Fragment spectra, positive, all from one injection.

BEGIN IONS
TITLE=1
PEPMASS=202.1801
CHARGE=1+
62.0604 17 C2H8NO+
85.0649 2 C5H9O+
102.0913 44 C5H12NO+
103.0946 2
123.1167 2 C9H15+ (loss of C2H9NO2)
143.0703 5
146.1175 2 C7H16NO2+ (loss of C4H8)
202.1800 100 C11H24NO2+ (precursor)
END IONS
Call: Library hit: 4-Hydroxy-1-(2-hydroxyethyl)-2,2,6,6-tetramethylpiperidine; C11H23NO2; [M+H]+; C1C(O)CC(C)(C)N(CCO)C1(C)C. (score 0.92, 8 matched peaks). Retention time: 0.4 min.

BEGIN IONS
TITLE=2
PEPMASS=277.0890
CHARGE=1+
69.0339 2 C4H5O+
73.0287 1 C3H5O2+
85.0285 5 C4H5O2+
97.0285 9 C5H5O2+
113.0711 3
114.0742 2
115.0384 1 C5H7O3+
127.0387 1 C6H7O3+
145.0492 2 C6H9O4+
146.0222 1
170.0333 1
173.9618 2
174.9687 2
177.0410 1
186.9688 4
191.0381 2
200.0438 2
235.1691 2
245.0631 17 C8H14NaO7+ (loss of CH4O)
246.0658 2
260.1125 2
277.0890 100 C9H18NaO8+ (precursor)
END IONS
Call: Likely formula C9H18O8 ([M+Na]+, ion C9H18NaO8+). Confidence 0.93. Retention time: 0.3 min.
Ranked candidates for C9H18O8 [M+Na]+: 2-methoxy-6-(1,2,3-trihydroxypropyl)oxane-3,4,5-triol, COC1OC(C(O)C(O)CO)C(O)C(O)C1O, p=10%; COC1(CO)OC(C(O)CO)C(O)C(O)C1O (in silico), p=5%; something else, p=85%

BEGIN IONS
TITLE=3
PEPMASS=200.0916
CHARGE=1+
83.0605 6
95.0492 5 C6H7O+
126.0550 13 C6H8NO2+ (loss of C3H6O2)
140.0706 7 C7H10NO2+ (loss of C2H4O2)
141.0548 4 C7H9O3+ (loss of C2H5NO)
168.0656 100 C8H10NO3+ (loss of CH4O)
169.0691 10
181.0493 5
200.0917 87 C9H14NO4+ (precursor)
END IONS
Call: The ion is C9H14NO4+. Confidence 0.99. Retention time: 0.4 min.

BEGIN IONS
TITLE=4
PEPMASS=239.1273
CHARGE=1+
59.0496 49 C3H7O+
73.0288 9 C3H5O2+
84.9598 8
89.0597 74 C4H9O2+
95.0493 4 C6H7O+
105.0335 100 C7H5O+
106.0369 8
133.0860 27 C6H13O3+
149.0597 5 C9H9O2+ (loss of C4H10O2)
163.0754 80 C10H11O2+ (loss of C3H8O2)
164.0788 8
195.1224 23
239.1261 10 C13H19O4+ (precursor)
END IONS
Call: Likely formula C13H18O4 ([M+H]+, ion C13H19O4+). Confidence 0.93. Retention time: 0.1 min.
Ranked candidates for C13H18O4 [M+H]+: 2-[2-(2-methoxyethoxy)ethoxy]-1-phenylethanone, COCCOCCOCC(=O)c1ccccc1, p=14%; 1-(2-hydroxypropoxy)propan-2-yl benzoate, CC(O)COCC(C)OC(=O)c1ccccc1, p=9%; something else, p=77%

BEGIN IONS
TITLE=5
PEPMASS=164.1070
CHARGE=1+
56.9653 4
81.0701 3 C6H9+ (loss of C4H5NO)
85.0285 5
95.0492 3 C6H7O+ (loss of C4H7N)
103.0390 5
105.0336 64 C7H5O+ (loss of C3H9N)
106.0368 4
107.0732 3
119.0855 3 C9H11+ (loss of CH3NO)
123.0805 4
127.0753 7
137.0599 6
139.9821 5
164.1071 100 C10H14NO+ (precursor)
END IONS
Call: The ion is C10H14NO+. Confidence 1.00. Retention time: 0.5 min.

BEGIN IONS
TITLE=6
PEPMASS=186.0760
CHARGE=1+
69.0339 8 C4H5O+
69.0451 46
81.0337 12 C5H5O+
81.0700 8 C6H9+
84.0445 8 C4H6NO+
84.9598 8
85.0285 9 C4H5O2+
97.0396 23
99.0441 10 C5H7O2+ (loss of C3H5NO2)
109.0285 8 C6H5O2+ (loss of C2H7NO2)
111.0440 10 C6H7O2+ (loss of C2H5NO2)
123.0803 12
125.0597 9 C7H9O2+ (loss of CH3NO2)
126.0549 12 C6H8NO2+ (loss of C2H4O2)
127.0389 9 C6H7O3+ (loss of C2H5NO)
128.0706 10 C6H10NO2+ (loss of C2H2O2)
140.0705 8 C7H10NO2+ (loss of CH2O2)
151.0754 7
153.0545 9
154.0498 27 C7H8NO3+ (loss of CH4O)
168.0655 54 C8H10NO3+ (loss of H2O)
186.0760 100 C8H12NO4+ (precursor)
END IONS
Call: The ion is C8H12NO4+. Confidence 0.98. Retention time: 0.4 min.

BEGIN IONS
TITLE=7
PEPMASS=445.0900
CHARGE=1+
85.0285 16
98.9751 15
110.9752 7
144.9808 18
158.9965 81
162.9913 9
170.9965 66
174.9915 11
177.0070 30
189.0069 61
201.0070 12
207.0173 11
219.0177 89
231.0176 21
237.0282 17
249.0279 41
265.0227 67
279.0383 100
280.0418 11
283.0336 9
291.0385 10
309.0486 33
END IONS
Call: Unknown. Retention time: 0.3 min.

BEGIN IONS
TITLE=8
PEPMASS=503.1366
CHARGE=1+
85.0283 4 C4H5O2+
97.0283 6 C5H5O2+
127.0386 7 C6H7O3+
177.0160 30 C7H6NaO4+
178.0240 12 C7H7NaO4+•
179.0307 6 C7H8NaO4+
185.0421 10 C6H10NaO5+
309.0564 5 C12H14NaO8+
323.0714 4
340.0756 12 C13H17NaO9+•
341.0845 96 C13H18NaO9+
342.0877 15
503.1348 100 C19H28NaO14+ (precursor)
END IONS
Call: Likely formula C19H28O14 ([M+Na]+, ion C19H28NaO14+). Confidence 0.98. Retention time: 0.5 min.
Ranked candidates for C19H28O14 [M+Na]+: COc1cc(O)cc(OC2OC(CO)C(O)C(O)C2O)c1OC1OC(CO)C(O)C(O)C1O (in silico), p=11%; COc1c(OC2OC(CO)C(O)C(O)C2O)ccc(OC2OC(CO)C(O)C(O)C2O)c1O (in silico), p=4%; COc1cc(OC2OC(CO)C(O)C(O)C2O)cc(O)c1OC1OC(CO)C(O)C(O)C1O (in silico), p=4%; something else, p=81%

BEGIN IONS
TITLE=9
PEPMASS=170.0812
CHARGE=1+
56.9653 2
71.0494 2 C4H7O+ (loss of C4H5NO2)
72.0447 2 C3H6NO+ (loss of C5H6O2)
81.0700 2 C6H9+ (loss of C2H3NO3)
83.0494 2 C5H7O+ (loss of C3H5NO2)
84.0445 4 C4H6NO+ (loss of C4H6O2)
89.0710 3
95.0492 2 C6H7O+ (loss of C2H5NO2)
109.0285 4 C6H5O2+ (loss of C2H7NO)
109.0648 3 C7H9O+ (loss of CH3NO2)
111.0441 4 C6H7O2+ (loss of C2H5NO)
114.0550 4 C5H8NO2+ (loss of C3H4O)
125.0598 2 C7H9O2+ (loss of CH3NO)
126.0550 27 C6H8NO2+ (loss of C2H4O)
127.0583 2
130.0499 4 C5H8NO3+ (loss of C3H4)
134.0602 2 C8H8NO+ (loss of 2 H2O)
138.0549 5 C7H8NO2+ (loss of CH4O)
141.0546 6 C7H9O3+ (loss of CH3N)
142.0497 10 C6H8NO3+ (loss of C2H4)
152.0706 11 C8H10NO2+ (loss of H2O)
170.0812 100 C8H12NO3+ (precursor)
END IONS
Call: The ion is C8H12NO3+. Confidence 0.99. Retention time: 0.4 min.
Ranked candidates for C8H12NO3 [M+H]+: 1-(2-hydroxyethyl)-2-methylpyridin-1-ium-3,4-diol, Cc1c(O)c(O)cc[n+]1CCO, p=10%; something else, p=90%

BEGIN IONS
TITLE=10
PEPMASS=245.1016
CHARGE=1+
61.0289 4 C2H5O2+
75.0443 33 C3H7O2+
99.0441 5 C5H7O2+
102.0914 12
107.0492 11 C7H7O+
125.0598 30 C7H9O2+
135.0443 5 C8H7O2+
146.1175 5
152.0469 20 C8H8O3+•
153.0547 100 C8H9O3+ (loss of C3H8O3)
154.0582 9
167.0704 13 C9H11O3+ (loss of C2H6O3)
169.0496 20 C8H9O4+ (loss of C3H8O2)
170.0575 9
181.0497 14 C9H9O4+ (loss of C2H8O2)
195.0649 8 C10H11O4+ (loss of CH6O2)
213.0757 26 C10H13O5+ (loss of CH4O)
217.0387 5
245.1007 14 C11H17O6+ (precursor)
END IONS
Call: Likely formula C11H16O6 ([M+H]+, ion C11H17O6+). Confidence 0.96. Retention time: 0.5 min.

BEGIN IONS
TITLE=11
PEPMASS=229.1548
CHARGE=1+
57.0340 1 C3H5O+
58.0655 1 C3H8N+
60.0812 3 C3H10N+
69.0338 2 C4H5O+
70.0654 6 C4H8N+
73.0286 2 C3H5O2+
85.0285 3 C4H5O2+
97.0284 2 C5H5O2+
99.0441 1 C5H7O2+
114.0549 1 C5H8NO2+
115.0390 1 C5H7O3+
124.0757 2 C7H10NO+
127.0387 1 C6H7O3+
142.0863 13 C7H12NO2+ (loss of C4H9NO)
143.0899 1
151.0391 1
161.0444 1
170.0808 1 C8H12NO3+ (loss of C3H9N)
175.0602 1
184.0597 1
191.0385 1
229.1547 100 C11H21N2O3+ (precursor)
END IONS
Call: The ion is C11H21N2O3+. Confidence 0.93. Retention time: 0.3 min.

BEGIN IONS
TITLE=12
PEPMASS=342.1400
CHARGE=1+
57.0340 6 C3H5O+
69.0338 21 C4H5O+
73.0287 6 C3H5O2+
85.0285 100 C4H5O2+
91.0390 5 C3H7O3+
97.0285 27 C5H5O2+
99.0441 7 C5H7O2+
105.0335 6 C7H5O+
109.0285 4 C6H5O2+
113.0597 12 C6H9O2+
115.0390 9 C5H7O3+
127.0390 75 C6H7O3+
145.0495 62 C6H9O4+
159.0653 20 C7H11O4+
163.0601 10 C6H11O5+
163.0755 9 C10H11O2+
177.0758 4 C7H13O5+
251.0600 4
END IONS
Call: Likely formula C12H20O10 ([M+NH4]+, ion C12H24NO10+). Confidence 0.96. Retention time: 0.3 min.
Ranked candidates for C12H20O10 [M+NH4]+: bis-fructose 2',1:2,1'-dianhydride, OCC1OC2(COC3(CO2)OC(CO)C(O)C3O)C(O)C1O, p=11%; OCC1OC(O)C(O)C(O)C1OC1OC2COC(C2O)C1O, p=10%; OCC1OC2OCC3(OCC(O)C(O)C3O)OC2C(O)C1O, p=10%; OCC1OC2OC3C(OC(CO)C(O)C3O)OC2C(O)C1O, p=10%; OCC1OC2OCC3(OC(CO)C(O)C3O)OC2C(O)C1O, p=9%; something else, p=50%

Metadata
Organism or sample type: Homo sapiens
MS platform: Q Exactive
Sample: method: C18 reverse phase, positive ESI, Q Exactive; extract: ethanol-water (9:1); time: day 7; material: arm skin swab
